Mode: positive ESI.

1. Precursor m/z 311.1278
strong (>30%): 137.060 [C8H9O2+] 311.128 [C19H19O4+ (precursor)]
medium (5-30%): 122.037 172.052 187.075 [C12H11O2+] 219.081 [C16H11O+ loss of C3H8O3] 247.075 [C17H11O2+ loss of C2H8O2] 251.107 [C17H15O2+ loss of C2H4O2] 279.102 [C18H15O3+ loss of CH4O] 283.096 [C17H15O4+ loss of C2H4]
Interpretation: Ion formula C19H19O4+; adduct and structure open. Estimated probability 0.99. CE 27.5.

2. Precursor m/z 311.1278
strong (>30%): 137.060 [C8H9O2+] 191.086 [C15H11+] 219.080 [C16H11O+ loss of C3H8O3] 251.107 [C17H15O2+ loss of C2H4O2] 279.102 [C18H15O3+ loss of CH4O] 311.127 [C19H19O4+ (precursor)]
medium (5-30%): 93.070 [C7H9+] 187.075 [C12H11O2+] 190.078 [C15H10+•] 247.076 [C17H11O2+ loss of C2H8O2]
Interpretation: Ion formula C19H19O4+; adduct and structure open. Estimated probability 1.00. CE 27.5.

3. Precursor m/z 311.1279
strong (>30%): 137.060 [C8H9O2+] 191.086 [C15H11+] 219.081 [C16H11O+ loss of C3H8O3] 251.107 [C17H15O2+ loss of C2H4O2] 279.102 [C18H15O3+ loss of CH4O] 311.128 [C19H19O4+ (precursor)]
medium (5-30%): 187.076 [C12H11O2+] 190.078 [C15H10+•] 247.076 [C17H11O2+ loss of C2H8O2] 296.105 [C18H16O4+•]
Interpretation: Ion formula C19H19O4+; adduct and structure open. Estimated probability 0.99. CE 27.5.

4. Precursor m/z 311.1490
strong (>30%): 93.070 [C7H9+] 121.102 [C9H13+] 149.096 [C10H13O+]
medium (5-30%): 69.034 [C4H5O+] 79.055 [C6H7+] 81.034 [C5H5O+] 85.029 [C4H5O2+] 91.055 [C7H7+] 107.086 [C8H11+] 119.086 [C9H11+]
Interpretation: Ion formula C16H23O6+; adduct and structure open. Estimated probability 0.99. CE 27.5.

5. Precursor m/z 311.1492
strong (>30%): 79.055 [C6H7+] 93.071 [C7H9+] 121.102 [C9H13+] 137.060 [C8H9O2+] 149.096 [C10H13O+]
medium (5-30%): 69.034 [C4H5O+] 81.034 [C5H5O+] 91.055 [C7H7+] 107.086 [C8H11+] 279.102
Interpretation: Ion formula C16H23O6+; adduct and structure open. Estimated probability 0.99. CE 27.5.

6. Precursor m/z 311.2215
strong (>30%): 57.071 [C4H9+] 67.055 [C5H7+] 81.071 [C6H9+] 209.117 [C12H17O3+] 237.112 275.201 [C18H27O2+ loss of 2 H2O]
medium (5-30%): 79.055 [C6H7+] 93.070 [C7H9+] 119.086 [C9H11+] 255.123
Interpretation: Ion formula C18H31O4+; adduct and structure open. Estimated probability 0.99. CE 27.5.

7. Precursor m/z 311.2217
strong (>30%): 209.117 [C12H17O3+] 237.112
medium (5-30%): 57.071 [C4H9+] 67.055 [C5H7+] 81.071 [C6H9+] 105.070 [C8H9+] 111.045 [C6H7O2+] 153.055 [C8H9O3+] 191.107 255.123
Interpretation: Ion formula C18H31O4+; adduct and structure open. Estimated probability 0.99. CE 27.5.

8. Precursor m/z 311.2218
strong (>30%): 81.071 [C6H9+] 95.086 [C7H11+] 275.201 [C18H27O2+ loss of 2 H2O] 293.211 [C18H29O3+ loss of H2O]
medium (5-30%): 67.055 [C5H7+] 69.071 [C5H9+] 93.071 [C7H9+] 107.086 [C8H11+] 209.117 [C12H17O3+] 237.112
Interpretation: Ion formula C18H31O4+; adduct and structure open. Estimated probability 0.99. CE 27.5.

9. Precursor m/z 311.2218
strong (>30%): 67.055 [C5H7+] 81.071 [C6H9+] 209.117 [C12H17O3+] 237.112 275.201 [C18H27O2+ loss of 2 H2O]
medium (5-30%): 79.055 [C6H7+] 95.086 [C7H11+] 105.070 [C8H9+] 107.086 [C8H11+] 133.101 [C10H13+]
Interpretation: Ion formula C18H31O4+; adduct and structure open. Estimated probability 0.99. CE 27.5.

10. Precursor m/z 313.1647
strong (>30%): 81.034 [C5H5O+] 81.071 [C6H9+] 91.055 [C7H7+] 123.117 [C9H15+] 127.039 [C6H7O3+] 137.060 [C8H9O2+] 151.076 [C9H11O2+] 189.091
medium (5-30%): 119.050 [C8H7O+] 129.070 [C10H9+]
Interpretation: Ion formula C16H25O6+; adduct and structure open. Estimated probability 0.94. CE 27.5.

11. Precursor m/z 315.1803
strong (>30%): 85.029 [C4H5O2+] 93.070 [C7H9+] 107.086 [C8H11+] 135.117 [C10H15+]
medium (5-30%): 79.055 [C6H7+] 81.071 [C6H9+] 91.055 [C7H7+] 95.086 [C7H11+] 105.070 [C8H9+] 153.128 [C10H17O+]
Interpretation: Ion formula C16H27O6+; adduct and structure open. Estimated probability 0.99. CE 27.5.

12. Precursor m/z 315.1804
strong (>30%): 67.055 [C5H7+] 69.071 [C5H9+] 81.071 [C6H9+] 85.029 [C4H5O2+] 93.071 [C7H9+] 95.086 [C7H11+] 107.086 [C8H11+] 109.102 [C8H13+] 135.117 [C10H15+]
medium (5-30%): 137.133 [C10H17+]
Interpretation: Ion formula C16H27O6+; adduct and structure open. Class: Prenol lipids. Estimated probability 0.99. CE 27.5.

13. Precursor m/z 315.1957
strong (>30%): 163.076 [C10H11O2+] 315.196 [C20H27O3+ (precursor)]
medium (5-30%): 55.019 [C3H3O+] 79.055 [C6H7+] 91.055 [C7H7+] 105.070 [C8H9+] 107.086 [C8H11+] 119.086 [C9H11+] 273.149 [C17H21O3+ loss of C3H6] 297.186 [C20H25O2+ loss of H2O]
Interpretation: Ion formula C20H27O3+; adduct and structure open. Estimated probability 1.00. CE 27.5.

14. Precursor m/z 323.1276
strong (>30%): 121.065 [C8H9O+] 149.060 [C9H9O2+] 305.117 [C20H17O3+ loss of H2O] 323.128 [C20H19O4+ (precursor)]
medium (5-30%): 137.060 [C8H9O2+] 165.055 [C9H9O3+] 177.055 [C10H9O3+] 245.096 [C18H13O+ loss of C2H6O3] 274.099 [C19H14O2+•] 295.133 [C19H19O3+ loss of CO]
Interpretation: Ion formula C20H19O4+; adduct and structure open. Estimated probability 1.00. CE 27.5.

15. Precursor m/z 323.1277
strong (>30%): 149.060 [C9H9O2+] 305.117 [C20H17O3+ loss of H2O] 323.127 [C20H19O4+ (precursor)]
medium (5-30%): 121.065 [C8H9O+] 165.055 [C9H9O3+] 177.055 [C10H9O3+] 245.096 [C18H13O+ loss of C2H6O3] 274.099 [C19H14O2+•] 290.094 [C19H14O3+•] 295.133 [C19H19O3+ loss of CO]
Interpretation: Ion formula C20H19O4+; adduct and structure open. Estimated probability 1.00. CE 27.5.

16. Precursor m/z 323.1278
strong (>30%): 291.102 [C19H15O3+ loss of CH4O] 323.128 [C20H19O4+ (precursor)]
medium (5-30%): 203.086 [C16H11+] 231.081 [C17H11O+ loss of C3H8O3] 248.083 [C17H12O2+•] 263.107 [C18H15O2+ loss of C2H4O2] 276.078 [C18H12O3+•] 277.086 [C18H13O3+ loss of C2H6O] 292.109 308.104 [C19H16O4+•]
Interpretation: Ion formula C20H19O4+; adduct and structure open. Estimated probability 1.00. CE 27.5.

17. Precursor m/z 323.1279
strong (>30%): 137.060 [C8H9O2+] 161.060 [C10H9O2+] 199.076 [C13H11O2+] 231.081 [C17H11O+ loss of C3H8O3] 291.102 [C19H15O3+ loss of CH4O] 323.128 [C20H19O4+ (precursor)]
medium (5-30%): 203.085 [C16H11+] 248.083 [C17H12O2+•] 259.076 [C18H11O2+ loss of C2H8O2] 263.107 [C18H15O2+ loss of C2H4O2]
Interpretation: Ion formula C20H19O4+; adduct and structure open. Estimated probability 1.00. CE 27.5.

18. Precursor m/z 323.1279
strong (>30%): 248.083 [C17H12O2+•] 291.102 [C19H15O3+ loss of CH4O] 323.128 [C20H19O4+ (precursor)]
medium (5-30%): 203.086 [C16H11+] 231.081 [C17H11O+ loss of C3H8O3] 263.107 [C18H15O2+ loss of C2H4O2] 276.078 [C18H12O3+•] 277.086 [C18H13O3+ loss of C2H6O] 292.109 308.104 [C19H16O4+•]
Interpretation: Ion formula C20H19O4+; adduct and structure open. Estimated probability 1.00. CE 27.5.

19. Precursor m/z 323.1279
strong (>30%): 231.081 [C17H11O+ loss of C3H8O3] 291.102 [C19H15O3+ loss of CH4O] 323.128 [C20H19O4+ (precursor)]
medium (5-30%): 203.086 [C16H11+] 248.084 [C17H12O2+•] 259.076 [C18H11O2+ loss of C2H8O2] 263.107 [C18H15O2+ loss of C2H4O2] 276.078 [C18H12O3+•] 277.086 [C18H13O3+ loss of C2H6O] 293.081 [C18H13O4+ loss of C2H6]
Interpretation: Ion formula C20H19O4+; adduct and structure open. Estimated probability 1.00. CE 27.5.

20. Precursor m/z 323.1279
strong (>30%): 291.102 [C19H15O3+ loss of CH4O] 323.128 [C20H19O4+ (precursor)]
medium (5-30%): 203.086 [C16H11+] 231.081 [C17H11O+ loss of C3H8O3] 248.084 [C17H12O2+•] 259.076 [C18H11O2+ loss of C2H8O2] 263.107 [C18H15O2+ loss of C2H4O2] 276.078 [C18H12O3+•] 293.081 [C18H13O4+ loss of C2H6] 308.104 [C19H16O4+•]
Interpretation: Ion formula C20H19O4+; adduct and structure open. Estimated probability 1.00. CE 27.5.

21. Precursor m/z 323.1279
strong (>30%): 231.081 [C17H11O+ loss of C3H8O3] 248.083 [C17H12O2+•] 291.102 [C19H15O3+ loss of CH4O] 323.128 [C20H19O4+ (precursor)]
medium (5-30%): 203.086 [C16H11+] 259.076 [C18H11O2+ loss of C2H8O2] 263.107 [C18H15O2+ loss of C2H4O2] 276.078 [C18H12O3+•] 293.080 308.104 [C19H16O4+•]
Interpretation: Ion formula C20H19O4+; adduct and structure open. Estimated probability 1.00. CE 27.5.

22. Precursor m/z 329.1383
strong (>30%): 98.985 137.060 [C8H9O2+] 175.076 [C11H11O2+] 177.055 [C10H9O3+] 187.076 [C12H11O2+] 311.128 [C19H19O4+ loss of H2O]
medium (5-30%): 145.029 [C9H5O2+] 160.052 [C10H8O2+•] 279.102 [C18H15O3+ loss of CH6O2] 283.097 [C17H15O4+ loss of C2H6O]
Interpretation: Ion formula C19H21O5+; adduct and structure open. Estimated probability 1.00. CE 27.5.

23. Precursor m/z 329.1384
strong (>30%): 98.985 137.060 [C8H9O2+] 175.076 [C11H11O2+] 187.076 [C12H11O2+] 311.128 [C19H19O4+ loss of H2O]
medium (5-30%): 115.055 [C9H7+] 160.052 [C10H8O2+•] 174.992 279.101 [C18H15O3+ loss of CH6O2] 283.096 [C17H15O4+ loss of C2H6O]
Interpretation: Ion formula C19H21O5+; adduct and structure open. Estimated probability 1.00. CE 27.5.

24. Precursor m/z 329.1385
strong (>30%): 98.985 137.060 [C8H9O2+] 175.076 [C11H11O2+] 187.076 [C12H11O2+]
medium (5-30%): 97.065 [C6H9O+] 123.044 [C7H7O2+] 160.052 279.102 [C18H15O3+ loss of CH6O2] 311.128 [C19H19O4+ loss of H2O] 329.137 [C19H21O5+ (precursor)]
Interpretation: Ion formula C19H21O5+; adduct and structure open. Estimated probability 1.00. CE 27.5.

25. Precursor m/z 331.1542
strong (>30%): 81.071 [C6H9+] 91.055 [C7H7+] 123.117 [C9H15+] 137.060 [C8H9O2+] 151.076 [C9H11O2+] 189.091 [C12H13O2+] 287.128 [C17H19O4+ loss of C2H4O]
medium (5-30%): 195.081 [C14H11O+] 227.107 [C15H15O2+] 255.102 [C16H15O3+ loss of C3H8O2]
Interpretation: Ion formula C19H23O5+; adduct and structure open. Estimated probability 0.99. CE 27.5.

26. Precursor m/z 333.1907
strong (>30%): 69.034 [C4H5O+] 85.029 [C4H5O2+] 95.086 [C7H11+] 113.096 [C7H13O+] 127.112 [C8H15O+] 153.127 [C10H17O+] 171.138 [C10H19O2+]
medium (5-30%): 57.071 [C4H9+] 97.029 [C5H5O2+] 145.050 [C6H9O4+]
Interpretation: Ion formula C16H29O7+; adduct and structure open. Estimated probability 1.00. CE 27.5.

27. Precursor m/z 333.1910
strong (>30%): 71.050 [C4H7O+] 81.071 [C6H9+] 85.029 [C4H5O2+] 85.065 [C5H9O+] 93.071 [C7H9+] 98.985 107.086 [C8H11+] 137.060 [C8H9O2+] 153.128 [C10H17O+] 167.071 [C9H11O3+]
Interpretation: Likely formula C16H28O7 ([M+H]+, ion C16H29O7+). Estimated probability 0.95. CE 27.5.

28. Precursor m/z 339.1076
strong (>30%): 145.029 [C9H5O2+] 177.055 [C10H9O3+]
medium (5-30%): 81.034 [C5H5O+] 117.034 [C8H5O+] 149.060 [C9H9O2+] 151.076 [C9H11O2+] 163.075 [C10H11O2+] 165.091 [C10H13O2+] 177.090 321.097 [C16H17O7+ loss of H2O]
Interpretation: Ion formula C16H19O8+; adduct and structure open. Class: Cinnamic acids and derivatives. Estimated probability 1.00. CE 27.5.

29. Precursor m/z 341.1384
strong (>30%): 137.060 [C8H9O2+] 187.076 [C12H11O2+] 270.089 [C16H14O4+•] 271.097 [C16H15O4+ loss of C4H6O] 291.102 [C19H15O3+ loss of CH6O2] 323.128 [C20H19O4+ loss of H2O]
medium (5-30%): 227.070 [C14H11O3+] 248.084 [C17H12O2+•] 263.107 [C18H15O2+ loss of C2H6O3] 341.139 [C20H21O5+ (precursor)]
Interpretation: Ion formula C20H21O5+; adduct and structure open. Estimated probability 1.00. CE 27.5.

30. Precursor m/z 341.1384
strong (>30%): 137.060 [C8H9O2+]
medium (5-30%): 161.060 [C10H9O2+] 175.076 [C11H11O2+] 187.075 [C12H11O2+] 191.086 [C15H11+] 199.076 [C13H11O2+] 219.081 [C16H11O+] 251.107 [C17H15O2+ loss of C3H6O3] 279.101 311.128 [C19H19O4+ loss of CH2O]
Interpretation: Ion formula C20H21O5+; adduct and structure open. Estimated probability 1.00. CE 27.5.

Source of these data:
Species named by the depositors: Forsythia viridissima
Instrument: Q Exactive
Data set: Reference metabolome of Forsythia viridissima, several tissues, redundant spectra removed
